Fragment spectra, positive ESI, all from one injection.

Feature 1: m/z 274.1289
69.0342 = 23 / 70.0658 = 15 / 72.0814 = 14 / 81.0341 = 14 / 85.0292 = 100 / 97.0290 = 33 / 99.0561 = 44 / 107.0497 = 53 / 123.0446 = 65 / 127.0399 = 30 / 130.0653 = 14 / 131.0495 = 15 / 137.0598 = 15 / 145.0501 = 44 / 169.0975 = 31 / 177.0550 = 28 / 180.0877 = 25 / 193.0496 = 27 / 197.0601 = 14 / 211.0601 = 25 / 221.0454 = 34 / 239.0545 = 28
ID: Ion formula C12H20NO6+; adduct and structure open. Confidence 1.00. tR 5.2 min.
Annotated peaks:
- m/z 69.0342 C4H5O+
- m/z 81.0341 C5H5O+ (loss of C7H15NO5)
- m/z 85.0292 C4H5O2+ (loss of C8H15NO4)
- m/z 97.0290 C5H5O2+ (loss of C7H15NO4)
- m/z 107.0497 C7H7O+ (loss of C5H13NO5)
- m/z 123.0446 C7H7O2+ (loss of C5H13NO4)
- m/z 127.0399 C6H7O3+ (loss of C6H13NO3)
- m/z 131.0495 C9H7O+ (loss of C3H13NO5)
- m/z 137.0598 C8H9O2+ (loss of C4H11NO4)
- m/z 145.0501 C6H9O4+ (loss of C6H11NO2)
- m/z 177.0550 C10H9O3+ (loss of C2H11NO3)
- m/z 180.0877 C6H14NO5+ (loss of C6H6O)
- m/z 193.0496 C10H9O4+ (loss of C2H11NO2)

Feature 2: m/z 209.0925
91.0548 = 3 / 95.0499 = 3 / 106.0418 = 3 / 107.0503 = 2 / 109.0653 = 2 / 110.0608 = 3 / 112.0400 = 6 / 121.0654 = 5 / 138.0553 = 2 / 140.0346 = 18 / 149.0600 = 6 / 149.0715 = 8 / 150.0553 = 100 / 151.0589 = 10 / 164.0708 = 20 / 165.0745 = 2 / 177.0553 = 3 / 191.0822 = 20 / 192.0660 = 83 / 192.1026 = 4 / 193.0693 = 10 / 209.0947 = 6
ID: Ion formula C10H13N2O3+; adduct and structure open. Confidence 0.99. tR 5.2 min.
Annotated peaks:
- m/z 112.0400 C5H6NO2+ (loss of C5H7NO)
- m/z 121.0654 C8H9O+ (loss of C2H4N2O2)
- m/z 140.0346 C6H6NO3+ (loss of C4H7N)
- m/z 149.0600 C9H9O2+ (loss of CH4N2O)
- m/z 149.0715 C8H9N2O+ (loss of C2H4O2)
- m/z 150.0553 C8H8NO2+ (loss of C2H5NO)
- m/z 164.0708 C9H10NO2+ (loss of CH3NO)
- m/z 191.0822 C10H11N2O2+ (loss of H2O)
- m/z 192.0660 C10H10NO3+ (loss of NH3)
- m/z 209.0947 C10H13N2O3+ precursor

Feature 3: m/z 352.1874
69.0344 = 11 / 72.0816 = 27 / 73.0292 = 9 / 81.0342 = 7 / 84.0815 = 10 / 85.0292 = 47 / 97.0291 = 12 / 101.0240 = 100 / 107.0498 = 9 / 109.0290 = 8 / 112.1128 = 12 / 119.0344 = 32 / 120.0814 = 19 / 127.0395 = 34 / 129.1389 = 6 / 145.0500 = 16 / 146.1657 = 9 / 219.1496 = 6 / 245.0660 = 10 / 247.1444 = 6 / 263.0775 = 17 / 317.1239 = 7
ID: Best formula C17H25N3O5 as [M+H]+; not identified further. tR 5.2 min.
Annotated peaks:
- m/z 69.0344 C4H5O+
- m/z 72.0816 C4H10N+
- m/z 73.0292 C3H5O2+
- m/z 81.0342 C5H5O+
- m/z 84.0815 C5H10N+
- m/z 85.0292 C4H5O2+
- m/z 97.0291 C5H5O2+
- m/z 101.0240 C4H5O3+
- m/z 107.0498 C7H7O+
- m/z 109.0290 C6H5O2+
- m/z 112.1128 C7H14N+
- m/z 119.0344 C4H7O4+
- m/z 120.0814 C8H10N+
- m/z 127.0395 C6H7O3+
- m/z 129.1389 C7H17N2+
- m/z 145.0500 C6H9O4+
- m/z 146.1657 C7H20N3+
- m/z 219.1496 C13H19N2O+ (loss of C4H7NO4)

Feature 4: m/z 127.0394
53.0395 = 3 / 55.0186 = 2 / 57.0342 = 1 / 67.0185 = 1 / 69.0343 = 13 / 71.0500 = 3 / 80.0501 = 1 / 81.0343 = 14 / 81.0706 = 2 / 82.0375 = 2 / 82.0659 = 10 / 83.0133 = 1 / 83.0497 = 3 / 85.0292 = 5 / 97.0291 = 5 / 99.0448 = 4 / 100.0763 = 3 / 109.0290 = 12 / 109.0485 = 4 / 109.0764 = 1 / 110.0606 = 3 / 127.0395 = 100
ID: Ion formula C6H7O3+; adduct and structure open. Confidence 0.98. Possibly an in-source product of scan 1. tR 5.2 min.
Annotated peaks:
- m/z 53.0395 C4H5+ (loss of C2H2O3)
- m/z 55.0186 C3H3O+ (loss of C3H4O2)
- m/z 57.0342 C3H5O+ (loss of C3H2O2)
- m/z 67.0185 C4H3O+ (loss of C2H4O2)
- m/z 69.0343 C4H5O+ (loss of C2H2O2)
- m/z 71.0500 C4H7O+ (loss of C2O2)
- m/z 81.0343 C5H5O+ (loss of CH2O2)
- m/z 83.0133 C4H3O2+ (loss of C2H4O)
- m/z 83.0497 C5H7O+ (loss of CO2)
- m/z 85.0292 C4H5O2+ (loss of C2H2O)
- m/z 97.0291 C5H5O2+ (loss of CH2O)
- m/z 99.0448 C5H7O2+ (loss of CO)
- m/z 109.0290 C6H5O2+ (loss of H2O)
- m/z 127.0395 C6H7O3+ precursor

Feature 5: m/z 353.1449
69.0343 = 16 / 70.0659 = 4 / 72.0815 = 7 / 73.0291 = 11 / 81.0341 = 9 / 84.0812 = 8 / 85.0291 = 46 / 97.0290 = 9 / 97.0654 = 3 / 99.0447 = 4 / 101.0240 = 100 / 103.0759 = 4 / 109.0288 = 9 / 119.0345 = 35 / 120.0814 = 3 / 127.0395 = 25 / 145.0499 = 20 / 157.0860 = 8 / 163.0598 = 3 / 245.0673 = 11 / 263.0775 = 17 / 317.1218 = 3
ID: Ion C14H25O10+, likely [M+H]+ of C14H24O10; structure open. Likely class: Saccharolipids. Confidence 0.98. tR 5.2 min.
Annotated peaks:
- m/z 69.0343 C4H5O+
- m/z 73.0291 C3H5O2+
- m/z 81.0341 C5H5O+
- m/z 85.0291 C4H5O2+
- m/z 97.0290 C5H5O2+
- m/z 101.0240 C4H5O3+
- m/z 109.0288 C6H5O2+
- m/z 119.0345 C4H7O4+
- m/z 127.0395 C6H7O3+
- m/z 145.0499 C6H9O4+
- m/z 157.0860 C8H13O3+ (loss of C6H12O7)
- m/z 263.0775 C10H15O8+ (loss of C4H10O2)

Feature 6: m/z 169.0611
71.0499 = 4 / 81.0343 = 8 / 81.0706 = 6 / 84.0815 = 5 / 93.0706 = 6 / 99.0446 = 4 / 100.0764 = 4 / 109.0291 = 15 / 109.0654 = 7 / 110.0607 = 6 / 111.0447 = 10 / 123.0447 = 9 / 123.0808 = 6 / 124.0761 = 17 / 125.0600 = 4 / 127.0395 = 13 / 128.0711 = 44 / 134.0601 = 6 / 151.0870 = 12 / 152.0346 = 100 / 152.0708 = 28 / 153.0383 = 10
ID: Ion formula C7H9N2O3+; adduct and structure open. Confidence 0.97. tR 5.2 min.
Annotated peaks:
- m/z 81.0343 C5H5O+ (loss of C2H4N2O2)
- m/z 81.0706 C6H9+ (loss of CN2O3)
- m/z 109.0291 C6H5O2+ (loss of CH4N2O)
- m/z 110.0607 C6H8NO+ (loss of CHNO2)
- m/z 111.0447 C6H7O2+ (loss of CH2N2O)
- m/z 127.0395 C6H7O3+ (loss of CH2N2)
- m/z 152.0346 C7H6NO3+ (loss of NH3)

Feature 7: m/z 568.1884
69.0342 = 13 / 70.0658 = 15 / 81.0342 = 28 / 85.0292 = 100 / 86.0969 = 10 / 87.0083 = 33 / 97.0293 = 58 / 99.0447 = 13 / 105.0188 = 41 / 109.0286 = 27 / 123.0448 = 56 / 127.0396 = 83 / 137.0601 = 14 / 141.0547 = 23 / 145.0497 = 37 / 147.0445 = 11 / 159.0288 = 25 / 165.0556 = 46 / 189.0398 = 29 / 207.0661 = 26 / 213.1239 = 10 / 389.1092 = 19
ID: Ion C22H34NO16+, likely [M+NH4]+ of C22H30O16; structure open. Likely class: Organooxygen compounds. Confidence 0.98. tR 5.3 min.
Annotated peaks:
- m/z 69.0342 C4H5O+
- m/z 81.0342 C5H5O+
- m/z 85.0292 C4H5O2+
- m/z 87.0083 C3H3O3+
- m/z 97.0293 C5H5O2+
- m/z 99.0447 C5H7O2+
- m/z 105.0188 C3H5O4+
- m/z 109.0286 C6H5O2+
- m/z 123.0448 C7H7O2+
- m/z 127.0396 C6H7O3+
- m/z 137.0601 C8H9O2+
- m/z 141.0547 C7H9O3+
- m/z 145.0497 C6H9O4+
- m/z 147.0445 C9H7O2+
- m/z 159.0288 C6H7O5+
- m/z 165.0556 C9H9O3+
- m/z 189.0398 C7H9O6+
- m/z 207.0661 C11H11O4+
- m/z 389.1092 C16H21O11+ (loss of C6H13NO5)

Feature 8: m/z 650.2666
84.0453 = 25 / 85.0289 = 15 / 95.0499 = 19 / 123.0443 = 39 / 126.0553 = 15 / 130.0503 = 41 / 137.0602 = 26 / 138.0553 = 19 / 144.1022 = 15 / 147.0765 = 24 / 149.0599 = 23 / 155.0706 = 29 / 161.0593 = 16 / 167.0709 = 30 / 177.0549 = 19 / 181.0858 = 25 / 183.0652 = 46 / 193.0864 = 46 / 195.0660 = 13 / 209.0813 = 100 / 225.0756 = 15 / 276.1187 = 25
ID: Ion formula C28H44NO16+; adduct and structure open. Confidence 1.00. tR 5.3 min.
Annotated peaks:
- m/z 85.0289 C4H5O2+
- m/z 95.0499 C6H7O+
- m/z 123.0443 C7H7O2+
- m/z 137.0602 C8H9O2+
- m/z 149.0599 C9H9O2+
- m/z 155.0706 C8H11O3+
- m/z 167.0709 C9H11O3+
- m/z 177.0549 C10H9O3+
- m/z 183.0652 C9H11O4+
- m/z 193.0864 C11H13O3+
- m/z 195.0660 C10H11O4+
- m/z 209.0813 C11H13O4+

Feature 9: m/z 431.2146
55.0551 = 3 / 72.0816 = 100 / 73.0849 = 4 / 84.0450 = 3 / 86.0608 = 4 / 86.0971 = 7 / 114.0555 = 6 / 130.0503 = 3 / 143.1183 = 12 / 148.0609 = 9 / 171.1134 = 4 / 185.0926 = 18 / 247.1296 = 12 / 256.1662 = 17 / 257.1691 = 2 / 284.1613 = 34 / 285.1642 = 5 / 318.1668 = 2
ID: Ion C18H31N4O8+, likely [M+H]+ of C18H30N4O8; structure open. Likely class: Carboxylic acids and derivatives. Confidence 1.00. tR 5.3 min.
Annotated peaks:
- m/z 72.0816 C4H10N+
- m/z 86.0971 C5H12N+
- m/z 114.0555 C5H8NO2+
- m/z 143.1183 C7H15N2O+
- m/z 148.0609 C5H10NO4+
- m/z 185.0926 C8H13N2O3+
- m/z 247.1296 C10H19N2O5+ (loss of C8H12N2O3)
- m/z 256.1662 C12H22N3O3+ (loss of C6H9NO5)
- m/z 284.1613 C13H22N3O4+ (loss of C5H9NO4)
Ranked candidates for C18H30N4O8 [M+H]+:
- CC(=O)NC(C)C(=O)NC(C)C(=O)NC(C(=O)NC(CCC(=O)O)C(=O)O)C(C)C (in silico), p=19%
- something else, p=81%

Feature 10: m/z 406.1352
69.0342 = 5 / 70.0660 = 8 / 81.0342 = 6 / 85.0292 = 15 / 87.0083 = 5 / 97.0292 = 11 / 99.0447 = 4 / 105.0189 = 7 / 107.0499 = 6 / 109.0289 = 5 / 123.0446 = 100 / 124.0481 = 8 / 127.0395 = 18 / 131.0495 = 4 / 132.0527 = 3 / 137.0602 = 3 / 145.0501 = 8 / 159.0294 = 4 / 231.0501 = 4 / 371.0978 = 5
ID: Ion formula C16H24NO11+; adduct and structure open. Confidence 1.00. tR 5.3 min.
Annotated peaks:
- m/z 69.0342 C4H5O+
- m/z 81.0342 C5H5O+
- m/z 85.0292 C4H5O2+
- m/z 87.0083 C3H3O3+
- m/z 97.0292 C5H5O2+
- m/z 99.0447 C5H7O2+
- m/z 105.0189 C3H5O4+
- m/z 107.0499 C7H7O+
- m/z 109.0289 C6H5O2+
- m/z 123.0446 C7H7O2+
- m/z 127.0395 C6H7O3+
- m/z 131.0495 C9H7O+
- m/z 145.0501 C6H9O4+
- m/z 159.0294 C6H7O5+

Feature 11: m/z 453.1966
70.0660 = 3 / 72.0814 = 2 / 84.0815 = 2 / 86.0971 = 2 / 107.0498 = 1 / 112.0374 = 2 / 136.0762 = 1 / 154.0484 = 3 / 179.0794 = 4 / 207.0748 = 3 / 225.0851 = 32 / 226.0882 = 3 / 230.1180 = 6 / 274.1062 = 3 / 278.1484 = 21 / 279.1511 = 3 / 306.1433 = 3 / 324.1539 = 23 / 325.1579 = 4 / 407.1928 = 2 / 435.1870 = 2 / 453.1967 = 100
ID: Ion C18H30N4NaO8+, likely [M+Na]+ of C18H30N4O8; structure open. Confidence 0.96. tR 5.3 min.
Annotated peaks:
- m/z 70.0660 C4H8N+
- m/z 72.0814 C4H10N+
- m/z 84.0815 C5H10N+
- m/z 86.0971 C5H12N+
- m/z 112.0374 C3H7NNaO2+
- m/z 136.0762 C8H10NO+
- m/z 154.0484 C5H9NNaO3+
- m/z 207.0748 C8H12N2NaO3+
- m/z 230.1180 C14H16NO2+
- m/z 274.1062 C13H17NNaO4+ (loss of C5H13N3O4)
- m/z 278.1484 C12H21N3NaO3+ (loss of C6H9NO5)
- m/z 306.1433 C13H21N3NaO4+ (loss of C5H9NO4)
- m/z 324.1539 C13H23N3NaO5+ (loss of C5H7NO3)
- m/z 407.1928 C17H28N4NaO6+ (loss of CH2O2)
- m/z 435.1870 C18H28N4NaO7+ (loss of H2O)
- m/z 453.1967 C18H30N4NaO8+ precursor

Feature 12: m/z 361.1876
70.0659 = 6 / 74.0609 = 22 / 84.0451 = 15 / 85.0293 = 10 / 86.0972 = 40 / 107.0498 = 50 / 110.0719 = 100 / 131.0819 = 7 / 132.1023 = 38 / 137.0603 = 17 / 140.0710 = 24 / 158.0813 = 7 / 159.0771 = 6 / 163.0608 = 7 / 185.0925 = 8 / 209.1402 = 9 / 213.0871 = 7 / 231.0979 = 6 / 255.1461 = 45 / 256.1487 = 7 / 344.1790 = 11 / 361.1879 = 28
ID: Ion C18H25N4O4+, likely [M+H]+ of C18H24N4O4; structure open. Likely class: Carboxylic acids and derivatives. Confidence 0.92. tR 5.3 min.
Annotated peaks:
- m/z 70.0659 C4H8N+
- m/z 74.0609 C3H8NO+
- m/z 84.0451 C4H6NO+
- m/z 85.0293 C4H5O2+
- m/z 86.0972 C5H12N+
- m/z 107.0498 C7H7O+
- m/z 110.0719 C5H8N3+
- m/z 131.0819 C5H11N2O2+
- m/z 132.1023 C6H14NO2+
- m/z 137.0603 C8H9O2+
- m/z 140.0710 C7H10NO2+
- m/z 158.0813 C7H12NO3+
- m/z 159.0771 C6H11N2O3+
- m/z 185.0925 C8H13N2O3+ (loss of C10H12N2O)
- m/z 209.1402 C10H17N4O+ (loss of C8H8O3)
- m/z 213.0871 C9H13N2O4+ (loss of C9H12N2)
- m/z 255.1461 C11H19N4O3+ (loss of C7H6O)
- m/z 361.1879 C18H25N4O4+ precursor

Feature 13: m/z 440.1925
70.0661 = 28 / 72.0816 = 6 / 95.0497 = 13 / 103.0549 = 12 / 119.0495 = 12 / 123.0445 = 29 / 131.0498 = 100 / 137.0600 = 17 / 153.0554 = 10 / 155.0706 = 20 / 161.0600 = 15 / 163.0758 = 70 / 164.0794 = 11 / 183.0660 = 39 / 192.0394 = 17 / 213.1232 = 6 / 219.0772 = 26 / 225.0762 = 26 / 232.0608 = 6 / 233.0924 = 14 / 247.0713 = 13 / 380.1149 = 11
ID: Ion formula C21H30NO9+; adduct and structure open. Confidence 0.99. tR 5.3 min.
Annotated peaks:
- m/z 95.0497 C6H7O+
- m/z 103.0549 C8H7+
- m/z 119.0495 C8H7O+
- m/z 123.0445 C7H7O2+
- m/z 131.0498 C9H7O+
- m/z 137.0600 C8H9O2+
- m/z 153.0554 C8H9O3+
- m/z 155.0706 C8H11O3+
- m/z 161.0600 C10H9O2+
- m/z 163.0758 C10H11O2+
- m/z 183.0660 C9H11O4+
- m/z 225.0762 C11H13O5+
- m/z 232.0608 C12H10NO4+

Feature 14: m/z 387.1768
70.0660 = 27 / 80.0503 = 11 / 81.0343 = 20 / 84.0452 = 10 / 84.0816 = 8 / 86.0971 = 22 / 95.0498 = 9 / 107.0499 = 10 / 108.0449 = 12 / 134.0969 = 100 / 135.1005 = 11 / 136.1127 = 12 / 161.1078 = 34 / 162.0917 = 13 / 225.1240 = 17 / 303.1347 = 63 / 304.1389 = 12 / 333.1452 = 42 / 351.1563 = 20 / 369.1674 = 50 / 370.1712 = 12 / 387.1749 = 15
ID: Best ion formula, uncertain: C17H27N2O8+. Confidence 0.61. tR 5.4 min.
Annotated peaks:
- m/z 70.0660 C4H8N+
- m/z 80.0503 C5H6N+
- m/z 81.0343 C5H5O+
- m/z 84.0452 C4H6NO+
- m/z 84.0816 C5H10N+
- m/z 86.0971 C5H12N+
- m/z 95.0498 C6H7O+
- m/z 107.0499 C7H7O+
- m/z 108.0449 C6H6NO+
- m/z 134.0969 C9H12N+
- m/z 136.1127 C9H14N+
- m/z 161.1078 C10H13N2+
- m/z 162.0917 C10H12NO+
- m/z 225.1240 C11H17N2O3+ (loss of C6H10O5)
- m/z 303.1347 C16H19N2O4+ (loss of CH8O4)
- m/z 351.1563 C17H23N2O6+ (loss of 2 H2O)
- m/z 369.1674 C17H25N2O7+ (loss of H2O)
- m/z 387.1749 C17H27N2O8+ precursor

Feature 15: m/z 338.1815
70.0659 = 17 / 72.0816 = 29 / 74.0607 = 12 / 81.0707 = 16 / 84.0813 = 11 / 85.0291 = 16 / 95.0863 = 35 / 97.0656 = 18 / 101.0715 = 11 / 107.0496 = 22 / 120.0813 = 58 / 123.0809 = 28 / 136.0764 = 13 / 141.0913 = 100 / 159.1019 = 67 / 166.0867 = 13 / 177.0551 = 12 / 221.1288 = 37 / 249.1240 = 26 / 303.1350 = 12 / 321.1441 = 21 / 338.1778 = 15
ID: Ion formula C14H28NO8+; adduct and structure open. Confidence 0.98. tR 5.4 min.
Annotated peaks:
- m/z 81.0707 C6H9+
- m/z 85.0291 C4H5O2+
- m/z 95.0863 C7H11+
- m/z 97.0656 C6H9O+
- m/z 107.0496 C7H7O+
- m/z 123.0809 C8H11O+
- m/z 141.0913 C8H13O2+ (loss of C6H15NO6)
- m/z 159.1019 C8H15O3+ (loss of C6H13NO5)
- m/z 166.0867 C9H12NO2+ (loss of C5H16O6)
- m/z 177.0551 C10H9O3+ (loss of C4H19NO5)

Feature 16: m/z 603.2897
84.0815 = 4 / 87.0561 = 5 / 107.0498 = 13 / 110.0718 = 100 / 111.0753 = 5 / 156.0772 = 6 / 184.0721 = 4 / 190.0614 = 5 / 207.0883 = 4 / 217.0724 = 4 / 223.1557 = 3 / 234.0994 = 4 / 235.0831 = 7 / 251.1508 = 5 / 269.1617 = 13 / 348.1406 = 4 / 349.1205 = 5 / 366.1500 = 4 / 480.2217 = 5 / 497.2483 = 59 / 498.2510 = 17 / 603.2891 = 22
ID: Ion C27H39N8O8+, likely [M+H]+ of C27H38N8O8; structure open. Confidence 0.94. tR 5.4 min.
Annotated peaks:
- m/z 87.0561 C3H7N2O+
- m/z 107.0498 C7H7O+
- m/z 110.0718 C5H8N3+
- m/z 156.0772 C6H10N3O2+
- m/z 190.0614 C9H8N3O2+
- m/z 349.1205 C20H17N2O4+
- m/z 480.2217 C20H30N7O7+ (loss of C7H9NO)
- m/z 497.2483 C20H33N8O7+ (loss of C7H6O)
- m/z 603.2891 C27H39N8O8+ precursor

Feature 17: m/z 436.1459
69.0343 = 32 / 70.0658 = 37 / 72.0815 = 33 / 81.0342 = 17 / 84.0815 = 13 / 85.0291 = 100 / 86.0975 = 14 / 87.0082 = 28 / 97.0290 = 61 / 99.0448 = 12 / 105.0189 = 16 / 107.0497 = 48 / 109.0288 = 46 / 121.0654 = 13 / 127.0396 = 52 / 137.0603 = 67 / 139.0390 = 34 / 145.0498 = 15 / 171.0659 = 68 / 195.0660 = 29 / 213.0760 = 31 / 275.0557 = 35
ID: Formula only (level 4): ion C17H26NO12+; adduct uncertain. tR 5.4 min.
Annotated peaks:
- m/z 69.0343 C4H5O+
- m/z 81.0342 C5H5O+
- m/z 85.0291 C4H5O2+
- m/z 87.0082 C3H3O3+
- m/z 97.0290 C5H5O2+
- m/z 99.0448 C5H7O2+
- m/z 105.0189 C3H5O4+
- m/z 107.0497 C7H7O+
- m/z 109.0288 C6H5O2+
- m/z 121.0654 C8H9O+
- m/z 127.0396 C6H7O3+
- m/z 137.0603 C8H9O2+
- m/z 139.0390 C7H7O3+
- m/z 145.0498 C6H9O4+
- m/z 171.0659 C8H11O4+
- m/z 195.0660 C10H11O4+
- m/z 213.0760 C10H13O5+
- m/z 275.0557 C14H11O6+ (loss of C3H15NO6)

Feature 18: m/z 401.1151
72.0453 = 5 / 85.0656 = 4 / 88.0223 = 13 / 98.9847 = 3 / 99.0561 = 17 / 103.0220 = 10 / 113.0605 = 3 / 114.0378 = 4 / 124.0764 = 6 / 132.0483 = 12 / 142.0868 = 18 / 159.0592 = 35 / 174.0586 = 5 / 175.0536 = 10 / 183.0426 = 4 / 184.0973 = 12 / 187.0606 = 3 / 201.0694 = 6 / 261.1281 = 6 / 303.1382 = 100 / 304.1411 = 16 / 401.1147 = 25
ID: Ion C13H26N2O8PS+, likely [M+H]+ of C13H25N2O8PS; structure open. Likely class: Carboxylic acids and derivatives. Confidence 0.99. tR 5.4 min.
Annotated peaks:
- m/z 72.0453 C3H6NO+
- m/z 88.0223 C3H6NS+
- m/z 99.0561 C4H7N2O+
- m/z 103.0220 C4H7OS+
- m/z 114.0378 C5H8NS+
- m/z 124.0764 C7H10NO+
- m/z 132.0483 C5H10NOS+
- m/z 142.0868 C7H12NO2+
- m/z 159.0592 C6H11N2OS+
- m/z 174.0586 C7H12NO2S+
- m/z 184.0973 C9H14NO3+
- m/z 261.1281 C11H21N2O3S+ (loss of C2H5O5P)
- m/z 303.1382 C13H23N2O4S+ (loss of H3PO4)
- m/z 401.1147 C13H26N2O8PS+ precursor
Ranked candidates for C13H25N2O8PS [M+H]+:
- S-acetylphosphopantotheine, CC(=O)SCCNC(=O)CCNC(=O)C(O)C(C)(C)COP(=O)(O)O, p=61%
- something else, p=39%

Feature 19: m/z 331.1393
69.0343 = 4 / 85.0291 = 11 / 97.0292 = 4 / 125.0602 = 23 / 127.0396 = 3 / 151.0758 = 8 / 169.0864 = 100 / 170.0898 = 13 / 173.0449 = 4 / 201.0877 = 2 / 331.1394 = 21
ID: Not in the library, but it fragments like 2-methyl-3-[(2S,3R,4S,5S,6R)-3,4,5-trihydroxy-6-(hydroxymethyl)oxan-2-yl]oxypyran-4-one (Cc1occc(=O)c1OC1OC(CO)C(O)C(O)C1O) offset by +42.0470 = +C3H6. Formula C15H22O8, [M+H]+. The formula is firmer than the structure. tR 5.4 min.
Annotated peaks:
- m/z 69.0343 C4H5O+
- m/z 85.0291 C4H5O2+
- m/z 97.0292 C5H5O2+
- m/z 127.0396 C6H7O3+
- m/z 151.0758 C9H11O2+ (loss of C6H12O6)
- m/z 169.0864 C9H13O3+ (loss of C6H10O5)
- m/z 331.1394 C15H23O8+ precursor

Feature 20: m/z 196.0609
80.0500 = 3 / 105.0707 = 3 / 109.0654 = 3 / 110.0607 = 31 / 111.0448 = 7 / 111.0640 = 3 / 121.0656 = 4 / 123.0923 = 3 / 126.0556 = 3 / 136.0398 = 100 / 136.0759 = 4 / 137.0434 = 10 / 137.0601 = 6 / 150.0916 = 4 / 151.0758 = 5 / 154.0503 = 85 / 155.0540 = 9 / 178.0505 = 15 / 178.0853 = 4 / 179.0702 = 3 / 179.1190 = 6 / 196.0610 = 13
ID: Ion C9H10NO4+, likely [M+H]+ of C9H9NO4; structure open. Likely class: Benzene and substituted derivatives. Confidence 1.00. tR 5.5 min.
Annotated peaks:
- m/z 110.0607 C6H8NO+ (loss of C3H2O3)
- m/z 111.0448 C6H7O2+ (loss of C3H3NO2)
- m/z 121.0656 C8H9O+ (loss of CHNO3)
- m/z 136.0398 C7H6NO2+ (loss of C2H4O2)
- m/z 137.0601 C8H9O2+ (loss of CHNO2)
- m/z 154.0503 C7H8NO3+ (loss of C2H2O)
- m/z 178.0505 C9H8NO3+ (loss of H2O)
- m/z 196.0610 C9H10NO4+ precursor
Ranked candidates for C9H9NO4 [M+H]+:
- 3-Acetamido-4-hydroxybenzoic acid, CC(=O)Nc1cc(C(=O)O)ccc1O, p=16%
- 4-acetamido-3-hydroxybenzoic acid, CC(=O)Nc1ccc(C(=O)O)cc1O, p=4%
- something else, p=80%

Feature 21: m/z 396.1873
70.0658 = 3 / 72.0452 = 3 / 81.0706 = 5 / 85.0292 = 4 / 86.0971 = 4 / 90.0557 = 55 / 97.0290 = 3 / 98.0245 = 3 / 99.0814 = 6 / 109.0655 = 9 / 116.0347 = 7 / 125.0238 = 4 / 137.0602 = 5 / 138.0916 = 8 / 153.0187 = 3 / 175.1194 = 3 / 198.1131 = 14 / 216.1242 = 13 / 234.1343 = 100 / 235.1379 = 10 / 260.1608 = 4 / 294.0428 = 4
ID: Ion C16H30NO10+, likely [M+H]+ of C16H29NO10; structure open. Likely class: Fatty Acyls. Confidence 0.97. tR 5.5 min.
Annotated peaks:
- m/z 81.0706 C6H9+
- m/z 85.0292 C4H5O2+
- m/z 90.0557 C3H8NO2+
- m/z 99.0814 C6H11O+
- m/z 109.0655 C7H9O+
- m/z 116.0347 C4H6NO3+
- m/z 125.0238 C6H5O3+
- m/z 137.0602 C8H9O2+
- m/z 138.0916 C8H12NO+
- m/z 198.1131 C10H16NO3+ (loss of C6H14O7)
- m/z 216.1242 C10H18NO4+ (loss of C6H12O6)
- m/z 234.1343 C10H20NO5+ (loss of C6H10O5)

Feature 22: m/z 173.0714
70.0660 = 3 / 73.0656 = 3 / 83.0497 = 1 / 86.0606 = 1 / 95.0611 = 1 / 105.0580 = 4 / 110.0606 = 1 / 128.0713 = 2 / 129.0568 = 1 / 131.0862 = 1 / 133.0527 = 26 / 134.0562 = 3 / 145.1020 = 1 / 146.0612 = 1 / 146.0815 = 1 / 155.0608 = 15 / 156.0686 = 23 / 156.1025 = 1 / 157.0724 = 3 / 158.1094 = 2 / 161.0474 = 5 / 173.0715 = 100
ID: Ion formula C10H9N2O+; adduct and structure open. Confidence 1.00. tR 5.5 min.
Annotated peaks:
- m/z 105.0580 C7H7N+•
- m/z 133.0527 C8H7NO+•
- m/z 146.0612 C9H8NO+ (loss of HCN)
- m/z 155.0608 C10H7N2+ (loss of H2O)
- m/z 156.0686 C10H8N2+•
- m/z 173.0715 C10H9N2O+ precursor

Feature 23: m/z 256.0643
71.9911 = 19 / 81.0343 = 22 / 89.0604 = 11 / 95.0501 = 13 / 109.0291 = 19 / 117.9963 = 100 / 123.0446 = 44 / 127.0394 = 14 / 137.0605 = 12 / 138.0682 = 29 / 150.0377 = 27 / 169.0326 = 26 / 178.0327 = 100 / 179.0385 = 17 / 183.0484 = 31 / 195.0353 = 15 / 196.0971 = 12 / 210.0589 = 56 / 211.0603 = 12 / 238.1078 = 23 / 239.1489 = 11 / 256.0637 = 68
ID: Ion C11H14NO4S+, likely [M+H]+ of C11H13NO4S; structure open. Confidence 0.85. tR 5.5 min.
Annotated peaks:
- m/z 71.9911 C2H2NS+ (loss of C9H12O4)
- m/z 81.0343 C5H5O+ (loss of C6H9NO3S)
- m/z 89.0604 C4H9O2+ (loss of C7H5NO2S)
- m/z 95.0501 C6H7O+ (loss of C5H7NO3S)
- m/z 109.0291 C6H5O2+ (loss of C5H9NO2S)
- m/z 117.9963 C3H4NO2S+ (loss of C8H10O2)
- m/z 123.0446 C7H7O2+ (loss of C4H7NO2S)
- m/z 127.0394 C6H7O3+ (loss of C5H7NOS)
- m/z 137.0605 C8H9O2+ (loss of C3H5NO2S)
- m/z 138.0682 C8H10O2+•
- m/z 150.0377 C8H8NS+ (loss of C3H6O4)
- m/z 169.0326 C8H9O2S+ (loss of C3H5NO2)
- m/z 178.0327 C9H8NOS+ (loss of C2H6O3)
- m/z 183.0484 C9H11O2S+ (loss of C2H3NO2)
- m/z 195.0353 C9H9NO2S+•
- m/z 196.0971 C10H14NO3+ (loss of COS)
- m/z 210.0589 C10H12NO2S+ (loss of CH2O2)
- m/z 256.0637 C11H14NO4S+ precursor

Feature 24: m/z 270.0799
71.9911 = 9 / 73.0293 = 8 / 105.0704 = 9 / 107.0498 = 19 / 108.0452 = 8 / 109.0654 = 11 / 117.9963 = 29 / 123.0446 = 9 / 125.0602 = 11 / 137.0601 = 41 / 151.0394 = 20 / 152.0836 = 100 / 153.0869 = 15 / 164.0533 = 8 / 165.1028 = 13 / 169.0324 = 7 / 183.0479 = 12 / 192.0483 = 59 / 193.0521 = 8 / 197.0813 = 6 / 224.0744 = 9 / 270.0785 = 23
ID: Ion C12H16NO4S+, likely [M+H]+ of C12H15NO4S; structure open. Confidence 0.82. tR 5.5 min.
Annotated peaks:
- m/z 71.9911 C2H2NS+ (loss of C10H14O4)
- m/z 73.0293 C3H5O2+ (loss of C9H11NO2S)
- m/z 105.0704 C8H9+ (loss of C4H7NO4S)
- m/z 107.0498 C7H7O+ (loss of C5H9NO3S)
- m/z 108.0452 C6H6NO+ (loss of C6H10O3S)
- m/z 109.0654 C7H9O+ (loss of C5H7NO3S)
- m/z 117.9963 C3H4NO2S+ (loss of C9H12O2)
- m/z 123.0446 C7H7O2+ (loss of C5H9NO2S)
- m/z 125.0602 C7H9O2+ (loss of C5H7NO2S)
- m/z 137.0601 C8H9O2+ (loss of C4H7NO2S)
- m/z 151.0394 C8H7O3+ (loss of C4H9NOS)
- m/z 152.0836 C9H12O2+•
- m/z 164.0533 C9H10NS+ (loss of C3H6O4)
- m/z 169.0324 C8H9O2S+ (loss of C4H7NO2)
- m/z 183.0479 C9H11O2S+ (loss of C3H5NO2)
- m/z 192.0483 C10H10NOS+ (loss of C2H6O3)
- m/z 197.0813 C10H13O4+ (loss of C2H3NS)
- m/z 224.0744 C11H14NO2S+ (loss of CH2O2)
- m/z 270.0785 C12H16NO4S+ precursor

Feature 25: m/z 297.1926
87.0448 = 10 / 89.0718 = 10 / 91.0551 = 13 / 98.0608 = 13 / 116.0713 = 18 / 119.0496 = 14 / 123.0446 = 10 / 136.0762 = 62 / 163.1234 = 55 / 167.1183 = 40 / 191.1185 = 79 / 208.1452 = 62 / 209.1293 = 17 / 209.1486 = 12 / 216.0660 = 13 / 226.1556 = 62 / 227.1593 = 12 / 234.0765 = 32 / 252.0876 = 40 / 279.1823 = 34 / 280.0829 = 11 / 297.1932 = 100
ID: Ion C14H25N4O3+, likely [M+H]+ of C14H24N4O3; structure open. Confidence 0.75. tR 5.6 min.
Annotated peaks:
- m/z 87.0448 C4H7O2+
- m/z 89.0718 C3H9N2O+
- m/z 91.0551 C7H7+
- m/z 98.0608 C5H8NO+ (loss of C9H17N3O2)
- m/z 116.0713 C5H10NO2+ (loss of C9H15N3O)
- m/z 119.0496 C8H7O+ (loss of C6H18N4O2)
- m/z 123.0446 C7H7O2+ (loss of C7H18N4O)
- m/z 136.0762 C8H10NO+ (loss of C6H15N3O2)
- m/z 163.1234 C10H15N2+ (loss of C4H10N2O3)
- m/z 167.1183 C9H15N2O+ (loss of C5H10N2O2)
- m/z 191.1185 C11H15N2O+ (loss of C3H10N2O2)
- m/z 208.1452 C11H18N3O+ (loss of C3H7NO2)
- m/z 209.1293 C11H17N2O2+ (loss of C3H8N2O)
- m/z 226.1556 C11H20N3O2+ (loss of C3H5NO)
- m/z 279.1823 C14H23N4O2+ (loss of H2O)
- m/z 297.1932 C14H25N4O3+ precursor

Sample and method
Organism: Cyrtopodium glutiniferum
Instrument: Q Exactive Plus
Preparation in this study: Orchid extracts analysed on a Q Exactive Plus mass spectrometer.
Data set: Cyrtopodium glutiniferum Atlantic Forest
